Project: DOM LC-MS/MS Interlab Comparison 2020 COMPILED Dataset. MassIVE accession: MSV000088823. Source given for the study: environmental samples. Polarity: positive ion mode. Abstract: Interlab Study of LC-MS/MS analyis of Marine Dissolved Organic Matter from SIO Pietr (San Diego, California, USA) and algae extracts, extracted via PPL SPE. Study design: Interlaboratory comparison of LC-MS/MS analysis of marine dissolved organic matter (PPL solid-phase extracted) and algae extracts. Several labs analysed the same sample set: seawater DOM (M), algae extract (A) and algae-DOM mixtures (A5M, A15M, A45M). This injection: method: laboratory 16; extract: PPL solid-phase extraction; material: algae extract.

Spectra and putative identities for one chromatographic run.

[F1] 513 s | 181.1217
57.0700 36 C4H9+ loss of C7H8O2
67.0540 16 C5H7+ loss of C6H10O2
69.0697 17 C5H9+ loss of C6H8O2
71.0489 24
79.0538 37 C6H7+ loss of C5H10O2
81.0695 50 C6H9+ loss of C5H8O2
83.0487 19
85.0643 26
93.0694 99 C7H9+ loss of C4H8O2
95.0850 112 C7H11+ loss of C4H6O2
97.0644 20 C6H9O+ loss of C5H8O
105.0693 18 C8H9+ loss of C3H8O2
107.0850 181 C8H11+ loss of C3H6O2
109.1005 19 C8H13+ loss of C3H4O2
111.0435 20 C6H7O2+ loss of C5H10
111.0799 18
119.0849 21 C9H11+ loss of C2H6O2
121.0644 17 C8H9O+ loss of C3H8O
121.1006 172 C9H13+ loss of C2H4O2
123.0798 41 C8H11O+ loss of C3H6O
125.0592 57 C7H9O2+ loss of C4H8
135.1161 267 C10H15+ loss of CH2O2
137.0954 28
139.0747 46 C8H11O2+ loss of C3H6
145.1004 63 C11H13+ loss of 2 H2O
153.1265 23 C10H17O+ loss of CO
163.1109 248 C11H15O+ loss of H2O
181.1213 999 C11H17O2+ precursor
Assignment: Putatively Dihydroactinidiolide (C11H16O2, [M+H]+): CC1(C)CCCC2(C)OC(=O)C=C12. Compound class: Organoheterocyclic compounds / Benzofurans.

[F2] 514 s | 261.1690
53.0023 103 C3HO+
67.0541 93 C5H7+ loss of C8H18O5
69.0698 68 C5H9+ loss of C8H16O5
71.0489 994 C4H7O+ loss of C9H18O4
81.0695 140 C6H9+ loss of C7H16O5
90.9940 85
91.0538 144 C7H7+ loss of C6H18O5
93.0694 149 C7H9+ loss of C6H16O5
95.0851 93 C7H11+ loss of C6H14O5
99.0800 111 C6H11O+ loss of C7H14O4
105.0696 118 C8H9+ loss of C5H16O5
107.0851 170 C8H11+ loss of C5H14O5
109.1008 129 C8H13+ loss of C5H12O5
119.0852 168 C9H11+ loss of C4H14O5
133.1006 999 C10H13+ loss of C3H12O5
137.0957 54 C9H13O+ loss of C4H12O4
143.0853 75 C11H11+ loss of C2H14O5
147.1164 96 C11H15+ loss of C2H10O5
151.1111 515 C10H15O+ loss of C3H10O4
161.0954 426 C11H13O+ loss of C2H12O4
179.1059 984 C11H15O2+ loss of C2H10O3
183.0926 68
183.1373 205 C11H19O2+ loss of C2H6O3
197.1161 90 C11H17O3+ loss of C2H8O2
201.1037 311
211.1319 240 C12H19O3+ loss of CH6O2
215.1244 57
219.1154 86
Assignment: C13H25O5+; most likely C13H24O5 as [M+H]+. No structure assigned. (p = 0.94)

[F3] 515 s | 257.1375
55.0543 228 C4H7+
57.0699 215 C4H9+
67.0540 267 C5H7+ loss of C8H14O5
69.0696 202 C5H9+ loss of C8H12O5
81.0695 350 C6H9+ loss of C7H12O5
83.0851 422 C6H11+ loss of C7H10O5
91.0538 323 C7H7+ loss of C6H14O5
93.0694 296 C7H9+ loss of C6H12O5
95.0850 321 C7H11+ loss of C6H10O5
99.0072 430 C4H3O3+ loss of C9H18O2
105.0694 196 C8H9+ loss of C5H12O5
107.0850 278 C8H11+ loss of C5H10O5
109.0279 264 C6H5O2+ loss of C7H16O3
109.1008 272 C8H13+ loss of C5H8O5
111.0799 194 C7H11O+ loss of C6H10O4
119.0850 241 C9H11+ loss of C4H10O5
121.0641 156 C8H9O+ loss of C5H12O4
121.1007 215 C9H13+ loss of C4H8O5
123.1163 283 C9H15+ loss of C4H6O5
133.1006 999 C10H13+ loss of C3H8O5
145.1002 147 C11H13+ loss of C2H8O5
151.1110 553 C10H15O+ loss of C3H6O4
161.0954 816 C11H13O+ loss of C2H8O4
179.1059 614 C11H15O2+ loss of C2H6O3
189.0902 396 C12H13O2+ loss of CH8O3
197.1163 201 C11H17O3+ loss of C2H4O2
207.1001 226 C12H15O3+ loss of CH6O2
225.1111 484 C12H17O4+ loss of CH4O
Assignment: C13H21O5+; most likely C13H20O5 as [M+H]+. No structure assigned. (p = 0.95)

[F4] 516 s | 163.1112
55.0180 32
55.0543 23
69.0333 129 C4H5O+ loss of C7H10
69.0698 29
79.0538 95 C6H7+ loss of C5H8O
81.0696 49 C6H9+ loss of C5H6O
83.0488 40 C5H7O+ loss of C6H8
91.0537 70 C7H7+ loss of C4H8O
93.0694 344 C7H9+ loss of C4H6O
95.0851 21
100.0239 86
105.0694 114 C8H9+ loss of C3H6O
107.0486 29
107.0850 904 C8H11+ loss of C3H4O
117.0694 67 C9H9+ loss of C2H6O
118.0344 56
119.0850 114 C9H11+ loss of C2H4O
121.0643 68 C8H9O+ loss of C3H6
121.1006 397 C9H13+ loss of C2H2O
121.9574 21
123.0397 34
130.0771 49
135.0799 92 C9H11O+ loss of C2H4
135.1162 752 C10H15+ loss of CO
140.0290 21
141.0502 27
145.1005 468 C11H13+ loss of H2O
163.1109 999 C11H15O+ precursor
Assignment: Ion formula C11H15O+; adduct and structure open. (p = 1.00)

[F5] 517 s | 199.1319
55.0543 296 C4H7+ loss of C7H12O3
57.0335 52 C3H5O+ loss of C8H14O2
57.0700 47 C4H9+ loss of C7H10O3
67.0541 170 C5H7+ loss of C6H12O3
69.0697 999 C5H9+ loss of C6H10O3
71.0489 41 C4H7O+ loss of C7H12O2
73.0645 39
74.0962 62
79.0539 267 C6H7+ loss of C5H12O3
81.0695 482 C6H9+ loss of C5H10O3
83.0487 165 C5H7O+ loss of C6H12O2
83.0851 48 C6H11+ loss of C5H8O3
93.0694 603 C7H9+ loss of C4H10O3
95.0851 295 C7H11+ loss of C4H8O3
97.0644 257 C6H9O+ loss of C5H10O2
97.1007 358 C7H13+ loss of C4H6O3
105.0696 45 C8H9+ loss of C3H10O3
107.0850 169 C8H11+ loss of C3H8O3
111.1164 162 C8H15+ loss of C3H4O3
119.0852 50 C9H11+ loss of C2H8O3
121.1006 827 C9H13+ loss of C2H6O3
131.0850 91 C10H11+ loss of CH8O3
135.1163 45 C10H15+ loss of CH2O2 + H2O
139.0753 53 C8H11O2+ loss of C3H8O
139.1111 447 C9H15O+ loss of C2H4O2
145.1004 46 C11H13+ loss of 3 H2O
149.0956 70 C10H13O+ loss of CH6O2
163.1107 49 C11H15O+ loss of 2 H2O
Assignment: Ion formula C11H19O3+; adduct and structure open. (p = 1.00)

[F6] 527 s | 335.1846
55.0543 82 C4H7+
67.0541 96 C5H7+
69.0333 86 C4H5O+
69.0698 134 C5H9+
79.0539 95 C6H7+
81.0697 143 C6H9+
83.0852 102 C6H11+
93.0696 97 C7H9+
95.0851 182 C7H11+
107.0852 94 C8H11+
109.0643 110 C7H9O+
109.1009 214 C8H13+
111.0436 101 C6H7O2+
119.0852 106 C9H11+
121.1006 123 C9H13+
133.1008 93 C10H13+
135.0798 79 C9H11O+
137.0592 258 C8H9O2+ loss of C11H18O3
137.0956 75 C9H13O+ loss of C10H14O4
151.1111 90 C10H15O+ loss of C9H12O4
191.0695 105 C11H11O3+ loss of C8H16O2
239.1424 84 C17H19O+ loss of C2H8O4
257.1514 173
275.1625 326 C17H23O3+ loss of C2H4O2
285.1475 167 C18H21O3+ loss of CH6O2
303.1575 999 C18H23O4+ loss of CH4O
317.1734 78 C19H25O4+ loss of H2O
335.1810 837 C19H27O5+ precursor
Assignment: Ion formula C19H27O5+; adduct and structure open. (p = 1.00)

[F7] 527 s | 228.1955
55.0543 240 C4H7+ loss of C9H19NO2
57.0699 65 C4H9+ loss of C9H17NO2
67.0541 330 C5H7+ loss of C8H19NO2
69.0698 253 C5H9+ loss of C8H17NO2
71.0489 65 C4H7O+ loss of C9H19NO
81.0696 488 C6H9+ loss of C7H17NO2
83.0852 484 C6H11+ loss of C7H15NO2
85.0644 80 C5H9O+ loss of C8H17NO
93.0694 108 C7H9+ loss of C6H17NO2
95.0851 999 C7H11+ loss of C6H15NO2
97.1008 248 C7H13+ loss of C6H13NO2
105.0694 64 C8H9+ loss of C5H17NO2
107.0852 72 C8H11+ loss of C5H15NO2
109.1009 715 C8H13+ loss of C5H13NO2
111.0801 122 C7H11O+ loss of C6H15NO
119.0851 139 C9H11+ loss of C4H15NO2
123.1163 122 C9H15+ loss of C4H11NO2
126.0910 166 C7H12NO+ loss of C6H14O
133.1007 174 C10H13+ loss of C3H13NO2
137.0959 93
147.1166 99 C11H15+ loss of C2H11NO2
149.1319 71 C11H17+ loss of C2H9NO2
151.1478 103 C11H19+ loss of C2H7NO2
175.1475 629 C13H19+ loss of 2 H2O + NH3
193.1581 248 C13H21O+ loss of H2O + NH3
205.0014 90
211.1685 68 C13H23O2+ loss of NH3
228.1965 92 C13H26NO2+ precursor
Assignment: Ion formula C13H26NO2+; adduct and structure open. Likely class: Fatty Acyls. (p = 1.00)

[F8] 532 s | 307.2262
67.0541 332 C5H7+
69.0697 241 C5H9+
71.0490 318 C4H7O+
79.0539 234 C6H7+
81.0696 584 C6H9+
83.0853 315 C6H11+
93.0695 386 C7H9+
95.0487 233 C6H7O+
95.0852 411 C7H11+
97.0644 262 C6H9O+
105.0695 355 C8H9+
107.0851 480 C8H11+
109.0645 253 C7H9O+ loss of C12H22O2
109.1010 254 C8H13+ loss of C11H18O3
119.0852 402 C9H11+ loss of C10H20O3
121.0279 255 C7H5O2+ loss of C12H26O
121.1007 317 C9H13+ loss of C10H18O3
123.0801 266 C8H11O+ loss of C11H20O2
125.0956 211 C8H13O+ loss of C11H18O2
131.0851 228 C10H11+ loss of C9H20O3
133.1006 266 C10H13+ loss of C9H18O3
137.0956 265 C9H13O+ loss of C10H18O2
145.1007 259 C11H13+ loss of C8H18O3
147.1162 220 C11H15+ loss of C8H16O3
163.1112 248 C11H15O+ loss of C8H16O2
275.1993 999 C18H27O2+ loss of CH4O
289.1791 426
307.2246 238 C19H31O3+ precursor
Assignment: Ion formula C19H31O3+; adduct and structure open. (p = 1.00).
Possible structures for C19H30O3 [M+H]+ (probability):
CCC=CCC1C(=O)C=CC1CCCCCCCC(=O)OC, p=0.10
something else, p=0.90

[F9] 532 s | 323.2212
67.0541 116 C5H7+
79.0540 166 C6H7+
81.0696 936 C6H9+
93.0696 143 C7H9+
95.0488 122 C6H7O+
95.0852 155 C7H11+
97.0644 72 C6H9O+
99.0800 121 C6H11O+
105.0697 74 C8H9+
107.0850 133 C8H11+
109.0645 999 C7H9O+
109.1008 123 C8H13+
119.0850 73 C9H11+
121.1008 183 C9H13+
123.0801 114 C8H11O+
125.0957 86 C8H13O+ loss of C11H18O3
127.0750 76 C7H11O2+ loss of C12H20O2
131.0852 83 C10H11+ loss of C9H20O4
133.1007 80 C10H13+ loss of C9H18O4
145.1006 73 C11H13+ loss of C8H18O4
147.1163 66 C11H15+ loss of C8H16O4
149.0957 99 C10H13O+ loss of C9H18O3
161.0959 77 C11H13O+ loss of C8H18O3
273.1838 119 C18H25O2+ loss of CH6O2
291.1927 109
305.1738 65
305.2183 280
323.2220 334 C19H31O4+ precursor
Assignment: Ion formula C19H31O4+; adduct and structure open. (p = 1.00)

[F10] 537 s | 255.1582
57.0699 117 C4H9+ loss of C10H14O4
69.0696 30
81.0696 43 C6H9+ loss of C8H14O4
83.0852 49 C6H11+ loss of C8H12O4
95.0850 80 C7H11+ loss of C7H12O4
107.0850 41 C8H11+ loss of C6H12O4
109.1007 180 C8H13+ loss of C6H10O4
111.0799 32
121.1006 34
123.0797 32
123.1161 31
125.0955 55 C8H13O+ loss of C6H10O3
135.0799 54 C9H11O+ loss of C5H12O3
135.1161 35
137.0956 94 C9H13O+ loss of C5H10O3
139.0748 143 C8H11O2+ loss of C6H12O2
149.1317 120 C11H17+ loss of C3H6O4
151.1108 27
151.1475 130 C11H19+ loss of C3H4O4
167.1424 86 C11H19O+ loss of C3H4O3
175.1469 38
177.1257 29
191.1051 27
191.1425 40 C13H19O+ loss of CH2O2 + H2O
193.1579 53 C13H21O+ loss of CH2O3
195.1371 999 C12H19O2+ loss of C2H4O2
250.0480 29
255.1557 75 C14H23O4+ precursor
Assignment: Ion formula C14H23O4+; adduct and structure open. (p = 0.99)

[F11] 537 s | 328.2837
55.0543 52 C4H7+
57.0335 41 C3H5O+
57.0699 24
67.0541 29
69.0697 84 C5H9+
71.0488 21
81.0695 57 C6H9+
83.0851 42 C6H11+
86.0960 37
95.0850 61 C7H11+
96.0885 24
97.1007 42 C7H13+
99.0798 22
100.1116 999 C6H14N+
107.0851 19
109.1009 40
114.1272 781 C7H16N+
121.1006 24
128.1428 772 C8H18N+
170.0803 57
182.1532 234 C11H20NO+ loss of C8H18O2
196.1686 20
200.1646 30
214.1792 566 C12H24NO2+ loss of C7H14O
228.1946 47 C13H26NO2+ loss of C6H12O
242.2099 28
272.2288 22
328.2827 68 C19H38NO3+ precursor
Assignment: Ion formula C19H38NO3+; adduct and structure open. (p = 0.98)

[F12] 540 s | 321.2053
55.0544 85 C4H7+
67.0540 84 C5H7+
81.0695 166 C6H9+
93.0694 195 C7H9+
95.0850 189 C7H11+
97.1008 127 C7H13+
101.0593 105 C5H9O2+
105.0692 97 C8H9+
107.0851 159 C8H11+
109.1007 203 C8H13+
119.0851 155 C9H11+
121.0642 310 C8H9O+
125.0957 108 C8H13O+ loss of C11H16O3
133.1004 110 C10H13+ loss of C9H16O4
135.0798 291 C9H11O+ loss of C10H18O3
137.0955 104 C9H13O+ loss of C10H16O3
147.0797 111 C10H11O+ loss of C9H18O3
159.0794 100 C11H11O+ loss of C8H18O3
161.0953 93 C11H13O+ loss of C8H16O3
163.0746 119 C10H11O2+ loss of C9H18O2
163.1113 109 C11H15O+ loss of C8H14O3
173.0952 116 C12H13O+ loss of C7H16O3
243.1733 131 C17H23O+ loss of C2H6O3
253.1576 140 C18H21O+ loss of CH8O3
261.1841 190 C17H25O2+ loss of C2H4O2
271.1680 527 C18H23O2+ loss of CH6O2
289.1784 999 C18H25O3+ loss of CH4O
321.2056 176 C19H29O4+ precursor
Assignment: C19H29O4+; most likely C19H28O4 as [M+H]+. No structure assigned. (p = 0.80).
Possible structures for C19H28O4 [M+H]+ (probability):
CCC1=C(C=CC(=O)CCCCCCCC(=O)OC)CCC1=O, p=0.21
something else, p=0.79

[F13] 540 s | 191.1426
69.0697 375 C5H9+ loss of C8H10O
81.0695 78 C6H9+ loss of C7H10O
85.0644 111 C5H9O+ loss of C8H10
93.0694 92 C7H9+ loss of C6H10O
95.0487 179 C6H7O+ loss of C7H12
95.0850 122 C7H11+ loss of C6H8O
97.0643 98 C6H9O+ loss of C7H10
105.0694 199 C8H9+ loss of C5H10O
105.9625 156
107.0487 405 C7H7O+ loss of C6H12
107.0851 248 C8H11+ loss of C5H8O
109.0643 358 C7H9O+ loss of C6H10
109.1007 84 C8H13+ loss of C5H6O
119.0850 123 C9H11+ loss of C4H8O
121.0642 111 C8H9O+ loss of C5H10
121.1005 115 C9H13+ loss of C4H6O
123.0797 106 C8H11O+ loss of C5H8
131.0850 241 C10H11+ loss of C3H8O
133.1006 911 C10H13+ loss of C3H6O
135.0798 438 C9H11O+ loss of C4H8
145.1005 208 C11H13+ loss of C2H6O
147.1161 377 C11H15+ loss of C2H4O
149.0953 117 C10H13O+ loss of C3H6
149.1317 200 C11H17+ loss of C2H2O
163.1110 82 C11H15O+ loss of C2H4
173.0955 171
173.1317 427 C13H17+ loss of H2O
191.1421 999 C13H19O+ precursor
Assignment: Ion formula C13H19O+; adduct and structure open. (p = 1.00)

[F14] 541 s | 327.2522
55.0543 251 C4H7+
57.0336 454 C3H5O+
57.0700 438 C4H9+
67.0541 388 C5H7+
69.0697 621 C5H9+
71.0489 578 C4H7O+
81.0696 783 C6H9+
83.0851 551 C6H11+
85.0644 461 C5H9O+
93.0695 177 C7H9+
95.0851 989 C7H11+
97.1008 558 C7H13+
99.0800 213 C6H11O+
107.0849 152 C8H11+
109.1007 612 C8H13+
111.1164 277 C8H15+
121.1007 242 C9H13+
123.1163 362 C9H15+
133.1006 152 C10H13+ loss of C9H22O4
135.1163 243 C10H15+ loss of C9H20O4
137.1318 208 C10H17+ loss of C9H18O4
147.1161 160 C11H15+ loss of C8H20O4
207.2097 167 C15H27+ loss of C4H8O4
217.1943 287 C16H25+ loss of C3H10O4
225.2203 161 C15H29O+ loss of C4H6O3
235.2046 209 C16H27O+ loss of C3H8O3
271.2256 558 C16H31O3+ loss of C3H4O
327.2512 999 C19H35O4+ precursor
Assignment: Ion formula C19H35O4+; adduct and structure open. (p = 1.00)

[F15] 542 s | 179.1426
55.0544 36 C4H7+ loss of C8H12O
67.0542 53 C5H7+ loss of C7H12O
69.0698 43 C5H9+ loss of C7H10O
79.0541 41 C6H7+ loss of C6H12O
81.0697 101 C6H9+ loss of C6H10O
83.0854 39 C6H11+ loss of C6H8O
91.0539 87 C7H7+ loss of C5H12O
93.0696 95 C7H9+ loss of C5H10O
95.0489 181 C6H7O+ loss of C6H12
95.0852 93 C7H11+ loss of C5H8O
102.9479 45
105.0697 104 C8H9+ loss of C4H10O
107.0854 104 C8H11+ loss of C4H8O
109.0646 644 C7H9O+ loss of C5H10
109.1009 63 C8H13+ loss of C4H6O
119.0853 137 C9H11+ loss of C3H8O
121.1009 281 C9H13+ loss of C3H6O
123.0802 228 C8H11O+ loss of C4H8
132.9585 44
133.1009 241 C10H13+ loss of C2H6O
135.1160 40 C10H15+ loss of C2H4O
137.0958 125 C9H13O+ loss of C3H6
140.9508 36
151.1116 68 C10H15O+ loss of C2H4
155.9743 189
161.0956 108
161.1321 274 C12H17+ loss of H2O
179.1420 999 C12H19O+ precursor
Assignment: Ion formula C12H19O+; adduct and structure open. (p = 1.00)

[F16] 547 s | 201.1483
55.0544 56 C4H7+ loss of C7H14O3
57.0699 37
59.0493 98 C3H7O+ loss of C8H14O2
67.0542 138 C5H7+ loss of C6H14O3
71.0490 100 C4H7O+ loss of C7H14O2
81.0697 414 C6H9+ loss of C5H12O3
83.0853 239 C6H11+ loss of C5H10O3
85.0644 34
91.0539 28
93.0696 164 C7H9+ loss of C4H12O3
95.0851 49 C7H11+ loss of C4H10O3
97.1009 47 C7H13+ loss of C4H8O3
105.0696 44 C8H9+ loss of C3H12O3
107.0851 47 C8H11+ loss of C3H10O3
109.1008 87 C8H13+ loss of C3H8O3
111.0801 75 C7H11O+ loss of C4H10O2
123.1165 999 C9H15+ loss of C2H6O3
131.9739 27
133.1008 315 C10H13+ loss of CH8O3
141.1269 74 C9H17O+ loss of C2H4O2
145.1012 38
145.1331 72
151.1113 70 C10H15O+ loss of CH6O2
155.9741 35
159.1164 36
169.1214 35
177.9559 27
187.1324 316 C10H19O3+ loss of CH2
Assignment: C11H21O3+; most likely C11H20O3 as [M+H]+. No structure assigned. (p = 0.97).
Possible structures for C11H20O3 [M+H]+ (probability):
Methyl 9-oxodecanoate, COC(=O)CCCCCCCC(C)=O, p=0.43
methyl (2S,4S,6R)-2,4,6-trimethyl-7-oxoheptanoate, COC(=O)C(C)CC(C)CC(C)C=O, p=0.05
something else, p=0.52

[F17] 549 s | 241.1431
67.0541 74 C5H7+ loss of C8H14O4
69.0698 68 C5H9+ loss of C8H12O4
73.0394 75
79.0540 75 C6H7+ loss of C7H14O4
81.0696 154 C6H9+ loss of C7H12O4
83.0852 108 C6H11+ loss of C7H10O4
93.0695 171 C7H9+ loss of C6H12O4
95.0488 205 C6H7O+ loss of C7H14O3
95.0852 255 C7H11+ loss of C6H10O4
97.0646 58 C6H9O+ loss of C7H12O3
107.0851 155 C8H11+ loss of C5H10O4
109.0645 92 C7H9O+ loss of C6H12O3
109.1009 68 C8H13+ loss of C5H8O4
111.0800 62 C7H11O+ loss of C6H10O3
119.0852 86 C9H11+ loss of C4H10O4
121.0645 67 C8H9O+ loss of C5H12O3
121.1008 178 C9H13+ loss of C4H8O4
135.1163 486 C10H15+ loss of C3H6O4
145.0410 175
145.1007 282 C11H13+ loss of C2H8O4
147.0798 57 C10H11O+ loss of C3H10O3
159.1163 185 C12H15+ loss of CH6O4
163.1111 901 C11H15O+ loss of C2H6O3
172.0876 65
181.1217 204 C11H17O2+ loss of C2H4O2
187.1110 337 C13H15O+ loss of 3 H2O
205.1216 117 C13H17O2+ loss of 2 H2O
227.1270 999 C12H19O4+ loss of CH2
Assignment: C13H21O4+; most likely C13H20O4 as [M+H]+. No structure assigned. (p = 0.96)

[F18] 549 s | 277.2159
55.0544 111 C4H7+
67.0541 230 C5H7+
69.0698 166 C5H9+
71.0853 187 C5H11+
79.0540 242 C6H7+ loss of C12H22O2
81.0696 347 C6H9+ loss of C12H20O2
83.0852 131 C6H11+ loss of C12H18O2
91.0540 123 C7H7+ loss of C11H22O2
93.0695 455 C7H9+ loss of C11H20O2
95.0852 291 C7H11+ loss of C11H18O2
99.0801 207 C6H11O+ loss of C12H18O
105.0696 122 C8H9+ loss of C10H20O2
107.0852 316 C8H11+ loss of C10H18O2
109.1009 192 C8H13+ loss of C10H16O2
111.0801 98 C7H11O+ loss of C11H18O
119.0851 140 C9H11+ loss of C9H18O2
121.1008 250 C9H13+ loss of C9H16O2
133.1008 169 C10H13+ loss of C8H16O2
135.1164 296 C10H15+ loss of C8H14O2
137.0592 103 C8H9O2+ loss of C10H20
145.1006 98 C11H13+ loss of C7H16O2
147.1163 145 C11H15+ loss of C7H14O2
149.1320 202 C11H17+ loss of C7H12O2
161.1319 133 C12H17+ loss of C6H12O2
163.1112 109 C11H15O+ loss of C7H14O
163.1476 93 C12H19+ loss of C6H10O2
259.2040 165 C18H27O+ loss of H2O
277.2155 999 C18H29O2+ precursor
Assignment: Ion formula C18H29O2+; adduct and structure open. (p = 1.00)

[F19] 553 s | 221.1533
55.0544 135 C4H7+ loss of C10H14O2
67.0542 132 C5H7+ loss of C9H14O2
69.0698 193 C5H9+ loss of C9H12O2
79.0540 287 C6H7+ loss of C8H14O2
81.0696 450 C6H9+ loss of C8H12O2
83.0853 128 C6H11+ loss of C8H10O2
91.0534 119 C7H7+ loss of C7H14O2
93.0696 999 C7H9+ loss of C7H12O2
95.0487 126 C6H7O+ loss of C8H14O
95.0852 284 C7H11+ loss of C7H10O2
105.0696 370 C8H9+ loss of C6H12O2
107.0852 761 C8H11+ loss of C6H10O2
109.0645 123 C7H9O+ loss of C7H12O
119.0852 390 C9H11+ loss of C5H10O2
121.1009 229 C9H13+ loss of C5H8O2
123.0799 132 C8H11O+ loss of C6H10O
133.1008 195 C10H13+ loss of C4H8O2
143.0850 138 C11H11+ loss of C3H10O2
147.1165 231 C11H15+ loss of C3H6O2
159.1163 111 C12H15+ loss of C2H6O2
161.0956 191 C11H13O+ loss of C3H8O
161.1318 428 C12H17+ loss of C2H4O2
165.0908 133 C10H13O2+ loss of C4H8
175.1116 149 C12H15O+ loss of C2H6O
175.1475 214 C13H19+ loss of CH2O2
185.1318 245 C14H17+ loss of 2 H2O
203.1423 198 C14H19O+ loss of H2O
221.1526 852 C14H21O2+ precursor
Assignment: Ion formula C14H21O2+; adduct and structure open. (p = 1.00)

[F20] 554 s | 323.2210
67.0542 69 C5H7+
79.0540 138 C6H7+
81.0696 884 C6H9+
93.0695 121 C7H9+
95.0488 71 C6H7O+
95.0852 104 C7H11+
99.0800 58 C6H11O+
105.0695 59 C8H9+
107.0853 124 C8H11+
109.0644 999 C7H9O+
109.1007 69 C8H13+
119.0852 64 C9H11+
121.1007 135 C9H13+
123.0799 83 C8H11O+
125.0957 75 C8H13O+ loss of C11H18O3
131.0850 60 C10H11+ loss of C9H20O4
133.1006 58 C10H13+ loss of C9H18O4
135.1165 66 C10H15+ loss of C9H16O4
145.1008 55 C11H13+ loss of C8H18O4
149.0958 54 C10H13O+ loss of C9H18O3
159.1163 54 C12H15+ loss of C7H16O4
263.1647 55
273.1831 75 C18H25O2+ loss of CH6O2
287.1628 114
291.1974 95
305.1737 93
305.2108 81 C19H29O3+ loss of H2O
323.2212 290 C19H31O4+ precursor
Assignment: Ion formula C19H31O4+; adduct and structure open. (p = 1.00)

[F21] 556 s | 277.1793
55.0543 11
57.0700 131 C4H9+
67.0541 17
69.0697 15
79.0539 16
81.0696 35
93.0695 44 C7H9+ loss of C10H16O3
95.0851 27
105.0694 13
107.0851 31
109.1007 19
119.0850 22
121.1007 34
131.0851 13
133.1006 17
135.1163 29
147.1162 12
149.1319 18
159.0801 11
159.1161 27
161.0952 15
177.0900 12
177.1268 17
179.1058 104 C11H15O2+ loss of C6H10O
183.1158 15
219.1369 23
235.1683 967 C15H23O2+ loss of C2H2O
277.1785 999 C17H25O3+ precursor
Assignment: Ion formula C17H25O3+; adduct and structure open. (p = 1.00)

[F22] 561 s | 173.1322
67.0541 13 C5H7+ loss of C8H10
90.9026 7
91.0538 7
95.0849 6
105.0695 20 C8H9+ loss of C5H8
109.1006 5
110.1044 7
117.0696 15 C9H9+ loss of C4H8
119.0852 42 C9H11+ loss of C4H6
129.0692 6
130.0774 15
131.0851 125 C10H11+ loss of C3H6
131.9294 7
133.1005 5
143.0850 17 C11H11+ loss of C2H6
144.0927 19 C11H12+•
145.1007 183 C11H13+ loss of C2H4
149.9398 28
150.0135 6
158.1084 122 C12H14+•
171.1165 12
173.1319 999 C13H17+ precursor
Assignment: Ion formula C13H17+; adduct and structure open. (p = 1.00)
